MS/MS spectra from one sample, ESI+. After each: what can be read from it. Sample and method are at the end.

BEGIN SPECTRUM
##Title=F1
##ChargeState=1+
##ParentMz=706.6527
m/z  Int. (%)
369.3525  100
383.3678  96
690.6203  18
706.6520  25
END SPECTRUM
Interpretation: Lipid: CE 21:3 (C48H80O2, [M+NH4]+). RT 659 s.
Annotated peaks: m/z 369.3525 C27H45+; m/z 383.3678 C28H47+; m/z 690.6203 C47H80NO2+ loss of CH4; m/z 706.6520 C48H84NO2+ precursor

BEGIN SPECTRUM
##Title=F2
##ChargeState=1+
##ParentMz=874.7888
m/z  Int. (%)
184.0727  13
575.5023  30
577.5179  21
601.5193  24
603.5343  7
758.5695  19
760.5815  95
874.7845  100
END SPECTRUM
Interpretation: [M+NH4]+ of TG 52:3, C55H100O6 (rule-based lipid annotation). Only the total of carbons and double bonds is known. RT 683 s.
Annotated peaks: m/z 575.5023 C37H67O4+; m/z 577.5179 C37H69O4+; m/z 601.5193 C39H69O4+; m/z 603.5343 C39H71O4+; m/z 874.7845 C55H104NO6+ precursor

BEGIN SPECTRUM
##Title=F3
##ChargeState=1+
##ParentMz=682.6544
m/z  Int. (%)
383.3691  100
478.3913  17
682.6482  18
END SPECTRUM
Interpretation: The ion is C46H84NO2+. Confidence 0.99. RT 669 s.
Annotated peaks: m/z 383.3691 C28H47+; m/z 682.6482 C46H84NO2+ precursor

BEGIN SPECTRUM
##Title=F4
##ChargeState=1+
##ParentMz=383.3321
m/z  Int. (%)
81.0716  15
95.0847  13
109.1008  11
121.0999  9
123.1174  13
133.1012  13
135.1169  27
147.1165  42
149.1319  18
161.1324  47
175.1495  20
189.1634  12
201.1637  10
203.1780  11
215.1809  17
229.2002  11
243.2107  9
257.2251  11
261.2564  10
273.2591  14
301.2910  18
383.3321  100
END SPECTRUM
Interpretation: Precursor ion composition C27H43O+; no structure assigned. RT 666 s.
Annotated peaks: m/z 95.0847 C7H11+; m/z 109.1008 C8H13+; m/z 121.0999 C9H13+; m/z 123.1174 C9H15+; m/z 133.1012 C10H13+; m/z 135.1169 C10H15+; m/z 147.1165 C11H15+; m/z 149.1319 C11H17+; m/z 161.1324 C12H17+; m/z 175.1495 C13H19+; m/z 189.1634 C14H21+; m/z 201.1637 C15H21+; m/z 203.1780 C15H23+; m/z 215.1809 C16H23+; m/z 243.2107 C18H27+; m/z 257.2251 C19H29+; m/z 261.2564 C19H33+; m/z 273.2591 C20H33+; m/z 301.2910 C22H37+ loss of C5H6O; m/z 383.3321 C27H43O+ precursor

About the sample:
Organism: Mus musculus
Sample metadata: material: plasma; time: 10 months; treatment: maternal Mediterranean high-fat diet, no BPA
Study: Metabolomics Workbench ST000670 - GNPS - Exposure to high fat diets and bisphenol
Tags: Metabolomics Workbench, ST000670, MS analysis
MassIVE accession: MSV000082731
